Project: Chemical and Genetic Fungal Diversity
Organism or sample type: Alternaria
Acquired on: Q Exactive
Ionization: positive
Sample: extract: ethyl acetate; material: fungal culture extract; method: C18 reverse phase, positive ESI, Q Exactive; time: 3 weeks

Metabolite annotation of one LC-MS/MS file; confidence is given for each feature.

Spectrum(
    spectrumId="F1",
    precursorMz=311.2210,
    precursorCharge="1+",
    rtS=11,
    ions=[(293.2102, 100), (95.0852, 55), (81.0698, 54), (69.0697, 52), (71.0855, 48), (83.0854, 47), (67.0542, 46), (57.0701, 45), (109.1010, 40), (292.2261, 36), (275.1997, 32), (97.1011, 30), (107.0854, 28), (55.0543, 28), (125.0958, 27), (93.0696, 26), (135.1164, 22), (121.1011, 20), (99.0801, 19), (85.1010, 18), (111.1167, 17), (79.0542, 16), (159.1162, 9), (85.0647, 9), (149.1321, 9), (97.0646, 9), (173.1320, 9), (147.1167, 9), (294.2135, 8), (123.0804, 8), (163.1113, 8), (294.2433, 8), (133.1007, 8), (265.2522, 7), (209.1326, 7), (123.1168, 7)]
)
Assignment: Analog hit: 8-hydroxy-8-(3-octyloxiran-2-yl)octanoic acid | CCCCCCCCC1OC1C(O)CCCCCCC(=O)O | [M+H-H2O]+ | delta +13.9793 | +O -H2. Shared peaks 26, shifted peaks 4. That gives C18H31O4+. Probably CH2 oxidized to a carbonyl; the site is not known. The scaffold is a hypothesis.
Assigned peaks: 55.0543 = C4H7+ | 57.0701 = C4H9+ | 67.0542 = C5H7+ | 69.0697 = C5H9+ | 71.0855 = C5H11+ | 79.0542 = C6H7+ | 81.0698 = C6H9+ | 83.0854 = C6H11+ | 85.0647 = C5H9O+ | 85.1010 = C6H13+ | 93.0696 = C7H9+ | 95.0852 = C7H11+ | 97.0646 = C6H9O+ | 97.1011 = C7H13+ | 99.0801 = C6H11O+ | 107.0854 = C8H11+ | 109.1010 = C8H13+ | 123.0804 = C8H11O+ | 123.1168 = C9H15+ | 125.0958 = C8H13O+ | 135.1164 = C10H15+ | 147.1167 = C11H15+ | 149.1321 = C11H17+ | 159.1162 = C12H15+ | 163.1113 = C11H15O+ | 275.1997 = C18H27O2+ loss of 2 H2O | 293.2102 = C18H29O3+ loss of H2O

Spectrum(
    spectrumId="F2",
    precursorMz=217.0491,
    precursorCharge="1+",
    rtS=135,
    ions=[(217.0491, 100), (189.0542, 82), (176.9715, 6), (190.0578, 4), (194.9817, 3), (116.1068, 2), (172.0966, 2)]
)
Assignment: The ion is C12H9O4+. Another ion of the same compound would help confirm this. (p = 0.98).
Assigned peaks: 189.0542 = C11H9O3+ loss of CO | 217.0491 = C12H9O4+ precursor

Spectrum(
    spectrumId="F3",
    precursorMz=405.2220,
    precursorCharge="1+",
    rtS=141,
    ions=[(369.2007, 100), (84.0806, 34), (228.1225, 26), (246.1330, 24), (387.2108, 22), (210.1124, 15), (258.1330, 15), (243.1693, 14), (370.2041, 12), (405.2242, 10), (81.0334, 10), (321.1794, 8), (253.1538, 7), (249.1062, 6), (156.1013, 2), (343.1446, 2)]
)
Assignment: Likely formula C18H32N2O8 ([M+H]+, ion C18H33N2O8+). Class: Carboxylic acids and derivatives. (p = 0.86).
Assigned peaks: 81.0334 = C5H5O+ | 84.0806 = C5H10N+ | 210.1124 = C11H16NO3+ | 228.1225 = C11H18NO4+ | 243.1693 = C12H23N2O3+ | 246.1330 = C11H20NO5+ | 253.1538 = C13H21N2O3+ | 258.1330 = C12H20NO5+ | 321.1794 = C17H25N2O4+ loss of CH8O4 | 369.2007 = C18H29N2O6+ loss of 2 H2O | 387.2108 = C18H31N2O7+ loss of H2O | 405.2242 = C18H33N2O8+ precursor

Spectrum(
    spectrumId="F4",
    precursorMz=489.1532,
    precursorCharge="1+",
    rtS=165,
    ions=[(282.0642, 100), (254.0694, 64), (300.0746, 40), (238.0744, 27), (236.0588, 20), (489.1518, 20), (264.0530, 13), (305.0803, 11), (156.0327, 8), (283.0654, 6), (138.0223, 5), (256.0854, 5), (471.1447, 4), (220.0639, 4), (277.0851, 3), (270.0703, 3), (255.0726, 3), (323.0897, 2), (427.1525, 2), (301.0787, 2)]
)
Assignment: Not annotated.

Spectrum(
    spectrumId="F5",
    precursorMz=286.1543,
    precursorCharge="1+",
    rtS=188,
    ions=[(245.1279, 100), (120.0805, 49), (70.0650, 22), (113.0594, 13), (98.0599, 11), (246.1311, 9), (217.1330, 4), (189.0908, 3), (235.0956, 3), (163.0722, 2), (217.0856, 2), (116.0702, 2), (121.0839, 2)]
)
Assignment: Ion formula probably C16H20N3O2+. (p = 0.79).
Assigned peaks: 70.0650 = C4H8N+ | 98.0599 = C5H8NO+ | 113.0594 = C6H9O2+ | 120.0805 = C8H10N+ | 245.1279 = C14H17N2O2+ loss of C2H3N

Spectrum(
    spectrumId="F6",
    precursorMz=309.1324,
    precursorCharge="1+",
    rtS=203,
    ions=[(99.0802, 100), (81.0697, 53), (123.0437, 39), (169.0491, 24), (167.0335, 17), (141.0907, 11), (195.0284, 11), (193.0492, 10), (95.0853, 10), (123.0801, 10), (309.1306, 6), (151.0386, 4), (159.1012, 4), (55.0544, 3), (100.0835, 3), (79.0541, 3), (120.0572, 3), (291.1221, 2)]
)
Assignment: The ion is C16H21O6+. (p = 1.00).
Assigned peaks: 81.0697 = C6H9+ | 95.0853 = C7H11+ | 99.0802 = C6H11O+ | 123.0437 = C7H7O2+ | 123.0801 = C8H11O+ | 141.0907 = C8H13O2+ | 151.0386 = C8H7O3+ | 167.0335 = C8H7O4+ | 169.0491 = C8H9O4+ | 193.0492 = C10H9O4+ | 195.0284 = C9H7O5+ | 309.1306 = C16H21O6+ precursor

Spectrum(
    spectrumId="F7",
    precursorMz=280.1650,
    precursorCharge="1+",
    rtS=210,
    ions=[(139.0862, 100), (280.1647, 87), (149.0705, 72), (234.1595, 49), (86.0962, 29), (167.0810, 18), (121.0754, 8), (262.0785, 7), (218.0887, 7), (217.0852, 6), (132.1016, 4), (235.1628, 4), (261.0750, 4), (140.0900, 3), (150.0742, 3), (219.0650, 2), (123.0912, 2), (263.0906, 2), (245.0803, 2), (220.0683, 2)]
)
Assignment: Likely formula C14H21N3O3 ([M+H]+, ion C14H22N3O3+). (p = 0.86).
Assigned peaks: 86.0962 = C5H12N+ | 121.0754 = C7H9N2+ | 132.1016 = C6H14NO2+ | 139.0862 = C7H11N2O+ | 149.0705 = C8H9N2O+ | 167.0810 = C8H11N2O2+ | 234.1595 = C13H20N3O+ loss of CH2O2 | 280.1647 = C14H22N3O3+ precursor

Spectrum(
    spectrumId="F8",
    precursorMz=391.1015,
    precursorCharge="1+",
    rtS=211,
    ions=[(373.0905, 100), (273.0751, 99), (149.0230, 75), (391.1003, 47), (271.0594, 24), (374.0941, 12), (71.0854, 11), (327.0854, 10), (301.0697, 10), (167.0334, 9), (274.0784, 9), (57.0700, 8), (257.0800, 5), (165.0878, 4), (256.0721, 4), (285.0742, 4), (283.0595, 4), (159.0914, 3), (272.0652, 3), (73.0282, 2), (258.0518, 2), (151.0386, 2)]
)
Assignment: The ion is C19H19O9+. (p = 0.95).
Assigned peaks: 57.0700 = C4H9+ | 71.0854 = C5H11+ | 149.0230 = C8H5O3+ | 167.0334 = C8H7O4+ | 257.0800 = C15H13O4+ | 271.0594 = C15H11O5+ | 273.0751 = C15H13O5+ | 301.0697 = C16H13O6+ loss of C3H6O3 | 327.0854 = C18H15O6+ loss of CH2O2 + H2O | 373.0905 = C19H17O8+ loss of H2O | 391.1003 = C19H19O9+ precursor

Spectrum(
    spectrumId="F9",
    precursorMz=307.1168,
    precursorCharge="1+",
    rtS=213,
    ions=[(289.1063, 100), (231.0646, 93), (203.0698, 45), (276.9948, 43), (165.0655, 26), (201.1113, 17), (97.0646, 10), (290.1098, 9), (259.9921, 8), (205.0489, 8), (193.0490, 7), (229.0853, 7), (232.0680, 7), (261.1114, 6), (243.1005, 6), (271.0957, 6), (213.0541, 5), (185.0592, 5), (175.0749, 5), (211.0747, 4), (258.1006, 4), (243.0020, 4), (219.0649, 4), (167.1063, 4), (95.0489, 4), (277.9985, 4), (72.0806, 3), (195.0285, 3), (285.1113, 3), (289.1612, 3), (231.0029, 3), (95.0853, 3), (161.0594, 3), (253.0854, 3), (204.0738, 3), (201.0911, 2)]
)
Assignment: Likely formula C16H18O6 ([M+H]+, ion C16H19O6+). (p = 0.95).
Assigned peaks: 97.0646 = C6H9O+ | 175.0749 = C11H11O2+ | 185.0592 = C12H9O2+ | 193.0490 = C10H9O4+ | 203.0698 = C12H11O3+ | 205.0489 = C11H9O4+ | 211.0747 = C14H11O2+ loss of C2H8O4 | 213.0541 = C13H9O3+ loss of C3H10O3 | 219.0649 = C12H11O4+ loss of C4H8O2 | 229.0853 = C14H13O3+ loss of C2H6O3 | 231.0646 = C13H11O4+ loss of C3H8O2 | 243.1005 = C15H15O3+ loss of CH2O2 + H2O | 261.1114 = C15H17O4+ loss of CH2O2 | 271.0957 = C16H15O4+ loss of 2 H2O | 289.1063 = C16H17O5+ loss of H2O

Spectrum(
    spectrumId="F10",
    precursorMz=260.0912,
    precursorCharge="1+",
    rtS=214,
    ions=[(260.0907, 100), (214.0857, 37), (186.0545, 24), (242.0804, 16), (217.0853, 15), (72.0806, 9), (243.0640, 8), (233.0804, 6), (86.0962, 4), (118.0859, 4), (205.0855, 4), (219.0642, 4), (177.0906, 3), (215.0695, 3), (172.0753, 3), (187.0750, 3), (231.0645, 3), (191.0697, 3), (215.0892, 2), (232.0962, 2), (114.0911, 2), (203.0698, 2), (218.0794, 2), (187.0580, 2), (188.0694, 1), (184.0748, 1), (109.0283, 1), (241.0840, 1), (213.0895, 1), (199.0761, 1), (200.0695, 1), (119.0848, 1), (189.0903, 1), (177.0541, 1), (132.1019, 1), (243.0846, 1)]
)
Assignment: Likely formula C14H13NO4 ([M+H]+, ion C14H14NO4+). (p = 0.80).
Assigned peaks: 172.0753 = C11H10NO+ loss of C3H4O3 | 177.0906 = C11H13O2+ loss of C3HNO2 | 186.0545 = C11H8NO2+ loss of C3H6O2 | 187.0750 = C12H11O2+ loss of C2H3NO2 | 191.0697 = C11H11O3+ loss of C3H3NO | 203.0698 = C12H11O3+ loss of C2H3NO | 205.0855 = C12H13O3+ loss of C2HNO | 214.0857 = C13H12NO2+ loss of CH2O2 | 215.0695 = C13H11O3+ loss of CH3NO | 217.0853 = C13H13O3+ loss of HNCO | 219.0642 = C12H11O4+ loss of C2H3N | 231.0645 = C13H11O4+ loss of CH3N | 232.0962 = C13H14NO3+ loss of CO | 233.0804 = C13H13O4+ loss of HCN | 242.0804 = C14H12NO3+ loss of H2O | 243.0640 = C14H11O4+ loss of NH3 | 260.0907 = C14H14NO4+ precursor

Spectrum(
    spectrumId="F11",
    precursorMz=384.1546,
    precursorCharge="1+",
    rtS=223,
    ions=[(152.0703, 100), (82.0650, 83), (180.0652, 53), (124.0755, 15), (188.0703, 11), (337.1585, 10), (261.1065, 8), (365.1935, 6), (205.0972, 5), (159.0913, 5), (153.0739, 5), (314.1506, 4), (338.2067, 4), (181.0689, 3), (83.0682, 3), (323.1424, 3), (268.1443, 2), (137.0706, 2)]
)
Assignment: Ion formula probably C20H22N3O5+. (p = 0.86).
Assigned peaks: 82.0650 = C5H8N+ | 124.0755 = C7H10NO+ | 152.0703 = C8H10NO2+ | 159.0913 = C10H11N2+ | 180.0652 = C9H10NO3+ | 188.0703 = C11H10NO2+ | 205.0972 = C11H13N2O2+

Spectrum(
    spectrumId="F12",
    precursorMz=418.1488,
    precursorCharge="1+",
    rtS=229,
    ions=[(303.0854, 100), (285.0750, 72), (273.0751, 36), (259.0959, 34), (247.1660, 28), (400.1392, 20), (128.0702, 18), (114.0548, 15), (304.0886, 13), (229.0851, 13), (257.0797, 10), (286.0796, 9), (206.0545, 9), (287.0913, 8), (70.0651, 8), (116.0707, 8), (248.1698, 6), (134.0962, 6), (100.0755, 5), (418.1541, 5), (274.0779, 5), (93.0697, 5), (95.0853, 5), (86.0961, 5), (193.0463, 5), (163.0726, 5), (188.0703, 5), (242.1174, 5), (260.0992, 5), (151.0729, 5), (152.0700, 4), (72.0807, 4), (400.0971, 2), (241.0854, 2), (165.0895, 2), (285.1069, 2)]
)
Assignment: Likely formula C21H23NO8 ([M+H]+, ion C21H24NO8+). (p = 0.97).
Assigned peaks: 70.0651 = C4H8N+ | 86.0961 = C5H12N+ | 93.0697 = C7H9+ | 95.0853 = C7H11+ | 100.0755 = C5H10NO+ | 114.0548 = C5H8NO2+ | 116.0707 = C5H10NO2+ | 128.0702 = C6H10NO2+ | 134.0962 = C9H12N+ | 152.0700 = C8H10NO2+ | 188.0703 = C11H10NO2+ | 229.0851 = C14H13O3+ | 242.1174 = C15H16NO2+ | 257.0797 = C15H13O4+ | 259.0959 = C15H15O4+ | 273.0751 = C15H13O5+ | 285.0750 = C16H13O5+ | 287.0913 = C16H15O5+ | 303.0854 = C16H15O6+ | 400.1392 = C21H22NO7+ loss of H2O
